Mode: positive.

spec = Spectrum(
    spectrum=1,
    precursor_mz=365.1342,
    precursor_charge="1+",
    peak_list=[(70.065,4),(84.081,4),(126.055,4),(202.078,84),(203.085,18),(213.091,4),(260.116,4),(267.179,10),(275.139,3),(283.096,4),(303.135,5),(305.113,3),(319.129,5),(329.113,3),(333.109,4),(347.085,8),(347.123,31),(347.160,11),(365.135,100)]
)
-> Fragment formulas: 347.123 C17H19N2O6+, 333.109 C16H17N2O6+, 319.129 C16H19N2O5+, 213.091 C14H13O2+, 84.081 C5H10N+, 70.065 C4H8N+. Formula only (level 4): C17H20N2O7, [M+H]+. Retention 2.2 min.

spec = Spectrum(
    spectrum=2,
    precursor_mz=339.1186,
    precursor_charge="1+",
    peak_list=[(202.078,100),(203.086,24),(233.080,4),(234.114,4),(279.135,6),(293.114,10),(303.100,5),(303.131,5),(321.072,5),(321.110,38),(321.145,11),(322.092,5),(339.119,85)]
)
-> Unassigned. Retention 1.9 min.

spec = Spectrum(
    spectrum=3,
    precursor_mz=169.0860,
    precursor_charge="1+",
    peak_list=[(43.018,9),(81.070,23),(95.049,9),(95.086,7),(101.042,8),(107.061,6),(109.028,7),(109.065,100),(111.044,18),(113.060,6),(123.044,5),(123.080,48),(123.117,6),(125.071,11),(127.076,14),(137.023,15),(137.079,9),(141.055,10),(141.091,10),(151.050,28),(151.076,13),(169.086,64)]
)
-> Main product ions: 151.076 C9H11O2+, 127.076 C7H11O2+, 123.080 C8H11O+, 111.044 C6H7O2+, 109.065 C7H9O+, 81.070 C6H9+. Ion C9H13O3+, likely [M+H]+ of C9H12O3; structure open. Retention 1.8 min.
Structure candidates for C9H12O3 [M+H]+, most likely first: 3-methyl-2-(3-oxobutyl)-2H-furan-5-one, CC(=O)CCC1OC(=O)C=C1C, p=26%; 3,5-dimethyl-5-(2-oxopropyl)furan-2-one, CC(=O)CC1(C)C=C(C)C(=O)O1, p=14%; CC(=O)CCC1=C(C)COC1=O (in silico), p=5%; none of these, p=55%

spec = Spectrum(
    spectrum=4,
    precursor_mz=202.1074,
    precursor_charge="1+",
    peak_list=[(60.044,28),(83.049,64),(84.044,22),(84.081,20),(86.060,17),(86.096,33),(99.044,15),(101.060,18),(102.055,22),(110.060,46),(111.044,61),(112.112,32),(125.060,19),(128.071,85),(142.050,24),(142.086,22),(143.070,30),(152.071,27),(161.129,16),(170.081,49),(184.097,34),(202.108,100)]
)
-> Fragments: 128.071 C6H10NO2+, 83.049 C5H7O+. The ion is C9H16NO4+. Retention 2.3 min.

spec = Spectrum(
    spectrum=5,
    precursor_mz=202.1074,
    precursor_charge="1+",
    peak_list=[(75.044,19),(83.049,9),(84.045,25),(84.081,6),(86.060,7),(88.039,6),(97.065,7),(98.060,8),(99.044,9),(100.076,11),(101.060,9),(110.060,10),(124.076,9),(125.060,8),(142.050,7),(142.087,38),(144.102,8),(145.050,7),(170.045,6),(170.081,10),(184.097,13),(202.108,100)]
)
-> Peaks explained: 184.097 C9H14NO3+, 142.087 C7H12NO2+, 84.045 C4H6NO+, 75.044 C3H7O2+. The ion is C9H16NO4+. Retention 1.8 min.

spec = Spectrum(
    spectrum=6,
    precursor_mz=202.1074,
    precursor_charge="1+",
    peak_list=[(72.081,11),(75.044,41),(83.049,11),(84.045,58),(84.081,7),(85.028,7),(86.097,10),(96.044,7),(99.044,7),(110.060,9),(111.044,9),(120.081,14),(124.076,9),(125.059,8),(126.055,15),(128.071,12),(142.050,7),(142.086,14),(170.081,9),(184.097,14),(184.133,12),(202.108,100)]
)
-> Main product ions: 126.055 C6H8NO2+, 84.045 C4H6NO+, 75.044 C3H7O2+. The ion is C9H16NO4+. Retention 1.7 min.

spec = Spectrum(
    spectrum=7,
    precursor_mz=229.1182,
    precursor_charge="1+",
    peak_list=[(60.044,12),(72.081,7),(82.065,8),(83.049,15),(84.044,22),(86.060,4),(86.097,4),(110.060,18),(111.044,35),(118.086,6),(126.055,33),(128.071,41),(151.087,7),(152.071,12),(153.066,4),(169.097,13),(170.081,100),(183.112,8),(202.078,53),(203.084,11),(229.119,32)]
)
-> Peaks explained: 170.081 C8H12NO3+, 128.071 C6H10NO2+, 126.055 C6H8NO2+, 111.044 C6H7O2+, 110.060 C6H8NO+, 84.044 C4H6NO+. The ion is C10H17N2O4+. Retention 1.8 min.
Structure candidates for C10H16N2O4 [M+H]+, most likely first: CC(=O)NC1COC2C(NC(C)=O)COC12, p=16%; none of these, p=84%

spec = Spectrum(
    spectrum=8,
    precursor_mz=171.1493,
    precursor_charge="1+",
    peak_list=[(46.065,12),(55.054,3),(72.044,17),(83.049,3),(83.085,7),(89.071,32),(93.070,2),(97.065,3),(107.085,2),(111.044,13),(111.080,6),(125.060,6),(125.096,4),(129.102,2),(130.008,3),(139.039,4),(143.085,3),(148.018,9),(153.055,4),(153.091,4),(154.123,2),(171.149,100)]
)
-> Peaks explained: 125.096 C8H13O+, 111.080 C7H11O+, 89.071 C3H9N2O+, 83.085 C6H11+, 72.044 C3H6NO+, 46.065 C2H8N+. Ion C9H19N2O+, likely [M+H]+ of C9H18N2O; structure open. Retention 2.0 min.
Structure candidates for C9H18N2O [M+H]+, most likely first: 3-Cyclohexyl-1,1-dimethylurea, CN(C)C(=O)NC1CCCCC1, p=43%; none of these, p=57%

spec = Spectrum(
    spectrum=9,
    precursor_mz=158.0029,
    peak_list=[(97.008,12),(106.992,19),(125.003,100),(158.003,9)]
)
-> No confident match or formula. Retention 1.7 min.

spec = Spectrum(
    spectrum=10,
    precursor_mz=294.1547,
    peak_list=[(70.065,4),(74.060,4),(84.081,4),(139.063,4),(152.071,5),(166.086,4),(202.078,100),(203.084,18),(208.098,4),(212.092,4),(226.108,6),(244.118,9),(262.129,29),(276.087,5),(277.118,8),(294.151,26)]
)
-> No confident match or formula. Retention 1.7 min.

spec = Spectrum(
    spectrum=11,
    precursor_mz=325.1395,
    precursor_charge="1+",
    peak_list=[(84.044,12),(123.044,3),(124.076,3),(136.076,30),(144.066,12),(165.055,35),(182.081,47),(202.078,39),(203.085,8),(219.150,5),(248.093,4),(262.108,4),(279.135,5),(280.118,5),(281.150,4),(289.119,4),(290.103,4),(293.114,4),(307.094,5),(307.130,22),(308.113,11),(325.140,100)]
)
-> Fragments: 182.081 C9H12NO3+, 165.055 C9H9O3+, 136.076 C8H10NO+. Ion C15H21N2O6+, likely [M+H]+ of C15H20N2O6; structure open. Likely class: Carboxylic acids and derivatives. Retention 2.2 min.
Structure candidates for C15H20N2O6 [M+H]+, most likely first: COC(=O)C(N)CCC(=O)NC(Cc1ccc(O)cc1)C(=O)O (in silico), p=9%; NC(CCCC(=O)NC(Cc1ccc(O)cc1)C(=O)O)C(=O)O (in silico), p=4%; none of these, p=87%

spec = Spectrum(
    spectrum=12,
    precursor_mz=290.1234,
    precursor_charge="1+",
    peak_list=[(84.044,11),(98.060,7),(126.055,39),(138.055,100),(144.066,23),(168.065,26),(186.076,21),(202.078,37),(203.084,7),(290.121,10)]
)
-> Fragment formulas: 138.055 C7H8NO2+, 126.055 C6H8NO2+. The ion is C12H20NO7+. Likely class: Organooxygen compounds. Retention 2.2 min.
Structure candidates for C12H19NO7 [M+H]+, most likely first: C=C(C)C(=O)OC1OC(CO)C(O)C(O)C1NC(C)=O, p=13%; CC(=O)N(C(=O)C1CC1)C1C(O)OC(CO)C(O)C1O (in silico), p=4%; C=C(C)C(=O)OCC1OC(O)C(NC(C)=O)C(O)C1O, p=3%; none of these, p=80%

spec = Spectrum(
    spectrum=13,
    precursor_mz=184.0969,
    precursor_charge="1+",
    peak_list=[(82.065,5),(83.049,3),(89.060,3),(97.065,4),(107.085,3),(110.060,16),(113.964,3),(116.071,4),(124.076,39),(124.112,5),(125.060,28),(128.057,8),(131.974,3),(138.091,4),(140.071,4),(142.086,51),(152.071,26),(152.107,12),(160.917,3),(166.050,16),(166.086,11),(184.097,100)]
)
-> The ion is C9H14NO3+. Retention 2.2 min.

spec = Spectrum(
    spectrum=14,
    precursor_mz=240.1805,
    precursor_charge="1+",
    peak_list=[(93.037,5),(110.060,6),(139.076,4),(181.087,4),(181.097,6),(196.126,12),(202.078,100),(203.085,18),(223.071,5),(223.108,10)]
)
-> Unassigned. Retention 1.8 min.

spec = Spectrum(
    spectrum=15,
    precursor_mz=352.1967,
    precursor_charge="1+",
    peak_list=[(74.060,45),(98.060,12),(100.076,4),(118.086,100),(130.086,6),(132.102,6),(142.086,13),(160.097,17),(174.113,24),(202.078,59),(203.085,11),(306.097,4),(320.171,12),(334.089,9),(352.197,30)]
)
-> Peaks explained: 320.171 C14H26NO7+, 174.113 C8H16NO3+, 160.097 C7H14NO3+, 142.086 C7H12NO2+, 118.086 C5H12NO2+, 74.060 C3H8NO+. Ion C15H30NO8+, likely [M+H]+ of C15H29NO8; structure open. Retention 2.0 min.

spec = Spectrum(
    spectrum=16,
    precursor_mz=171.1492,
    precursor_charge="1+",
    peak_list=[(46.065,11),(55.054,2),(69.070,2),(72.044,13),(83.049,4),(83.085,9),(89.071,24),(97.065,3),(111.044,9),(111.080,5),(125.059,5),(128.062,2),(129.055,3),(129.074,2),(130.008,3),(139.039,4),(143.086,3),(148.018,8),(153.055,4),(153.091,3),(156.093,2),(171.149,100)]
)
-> Main product ions: 89.071 C3H9N2O+, 72.044 C3H6NO+, 46.065 C2H8N+. Ion C9H19N2O+, likely [M+H]+ of C9H18N2O; structure open. Retention 2.1 min.

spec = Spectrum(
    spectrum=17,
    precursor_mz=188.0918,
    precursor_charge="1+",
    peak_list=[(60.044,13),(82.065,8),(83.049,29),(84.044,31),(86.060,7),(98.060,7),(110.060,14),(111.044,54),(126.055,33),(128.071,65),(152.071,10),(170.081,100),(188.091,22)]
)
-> Fragment formulas: 170.081 C8H12NO3+, 128.071 C6H10NO2+, 126.055 C6H8NO2+, 111.044 C6H7O2+, 84.044 C4H6NO+, 83.049 C5H7O+. The ion is C8H14NO4+. Likely class: Organooxygen compounds. Possibly formed in the source. Retention 1.9 min.

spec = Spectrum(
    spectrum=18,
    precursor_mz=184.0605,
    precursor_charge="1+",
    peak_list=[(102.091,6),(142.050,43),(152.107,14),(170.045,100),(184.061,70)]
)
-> Main product ions: 170.045 C7H8NO4+, 142.050 C6H8NO3+. Ion C8H10NO4+, likely [M+H]+ of C8H9NO4; structure open. Likely class: Pyridines and derivatives. Retention 2.0 min.
Structure candidates for C8H9NO4 [M+H]+, most likely first: methyl 5-(dihydroxymethyl)pyridine-2-carboxylate, COC(=O)c1ccc(C(O)O)cn1, p=16%; none of these, p=84%

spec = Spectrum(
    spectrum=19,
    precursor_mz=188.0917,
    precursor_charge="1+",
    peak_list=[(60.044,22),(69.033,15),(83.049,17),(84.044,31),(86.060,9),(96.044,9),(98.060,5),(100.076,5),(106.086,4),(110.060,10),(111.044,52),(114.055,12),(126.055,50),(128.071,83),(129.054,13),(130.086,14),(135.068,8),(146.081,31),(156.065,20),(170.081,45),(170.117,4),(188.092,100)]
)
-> Assigned ions: 128.071 C6H10NO2+, 111.044 C6H7O2+. The ion is C8H14NO4+. Likely class: Organooxygen compounds. Retention 1.7 min.

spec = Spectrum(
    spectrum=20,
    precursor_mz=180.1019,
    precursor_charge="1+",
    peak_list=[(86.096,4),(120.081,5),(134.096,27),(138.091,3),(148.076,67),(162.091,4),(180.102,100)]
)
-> Assigned ions: 162.091 C10H12NO+, 148.076 C9H10NO+, 134.096 C9H12N+, 120.081 C8H10N+. Ion C10H14NO2+, likely [M+H]+ of C10H13NO2; structure open. Retention 1.8 min.
Structure candidates for C10H13NO2 [M+H]+, most likely first: Methyl 2-(dimethylamino)benzoate, COC(=O)c1ccccc1N(C)C, p=20%; none of these, p=80%

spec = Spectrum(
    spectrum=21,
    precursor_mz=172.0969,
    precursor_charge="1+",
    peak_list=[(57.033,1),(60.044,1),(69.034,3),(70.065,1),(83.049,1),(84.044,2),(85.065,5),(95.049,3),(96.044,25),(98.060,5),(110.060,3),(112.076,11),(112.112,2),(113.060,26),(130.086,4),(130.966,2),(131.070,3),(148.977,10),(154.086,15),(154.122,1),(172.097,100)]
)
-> Peaks explained: 154.086 C8H12NO2+, 113.060 C6H9O2+, 112.076 C6H10NO+, 96.044 C5H6NO+. The ion is C8H14NO3+. Retention 2.2 min.

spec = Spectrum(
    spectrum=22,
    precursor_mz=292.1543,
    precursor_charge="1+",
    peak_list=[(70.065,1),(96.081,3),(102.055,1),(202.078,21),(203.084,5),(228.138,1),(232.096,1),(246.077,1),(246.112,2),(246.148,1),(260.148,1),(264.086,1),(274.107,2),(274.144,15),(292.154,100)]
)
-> Fragment formulas: 274.144 C16H20NO3+, 246.112 C14H16NO3+, 102.055 C4H8NO2+, 96.081 C6H10N+. Ion C16H22NO4+, likely [M+H]+ of C16H21NO4; structure open. Retention 2.2 min.
Structure candidates for C16H21NO4 [M+H]+, most likely first: O=C1CC2CC3C(=O)C4(O)N5CCCC13C4(C2)C(O)CC5, p=8%; O=C1C=C2C(O)(CCCN3CCC4=CCC(O)CC423)CO1, p=5%; none of these, p=87%

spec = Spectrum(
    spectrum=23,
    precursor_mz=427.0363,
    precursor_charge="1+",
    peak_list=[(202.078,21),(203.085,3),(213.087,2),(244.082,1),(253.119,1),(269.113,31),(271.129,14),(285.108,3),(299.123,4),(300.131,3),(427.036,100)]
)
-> No confident match or formula. Retention 2.2 min.

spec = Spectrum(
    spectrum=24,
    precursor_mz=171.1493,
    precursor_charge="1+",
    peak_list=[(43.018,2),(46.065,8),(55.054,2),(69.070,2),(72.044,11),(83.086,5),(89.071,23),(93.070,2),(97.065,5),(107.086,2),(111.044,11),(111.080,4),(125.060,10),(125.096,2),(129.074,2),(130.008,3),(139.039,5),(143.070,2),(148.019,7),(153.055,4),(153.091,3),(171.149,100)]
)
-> Fragment formulas: 97.065 C6H9O+, 89.071 C3H9N2O+, 72.044 C3H6NO+, 46.065 C2H8N+. Ion C9H19N2O+, likely [M+H]+ of C9H18N2O; structure open. Retention 1.8 min.

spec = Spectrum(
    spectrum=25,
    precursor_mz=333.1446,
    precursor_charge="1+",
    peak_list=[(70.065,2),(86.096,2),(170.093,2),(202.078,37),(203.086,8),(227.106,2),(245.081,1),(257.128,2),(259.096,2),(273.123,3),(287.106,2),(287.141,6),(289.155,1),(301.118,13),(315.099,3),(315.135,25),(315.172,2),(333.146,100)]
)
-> Fragments: 315.135 C17H19N2O4+, 301.118 C16H17N2O4+, 273.123 C15H17N2O3+, 259.096 C15H15O4+. Tentative composition C17H21N2O5+. Retention 2.2 min.

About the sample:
Listed for the study as a whole: Synechococcus, environmental samples
Mass spectrometer: Orbitrap Exploris 480
Sample: method: Pos mode, MS2, Orbitrap Exploris 480, C18; material: DOM extract with medium algal extract (15 ug)
Data set: DOM Interlab Ring Trial LCMS - Lab 26
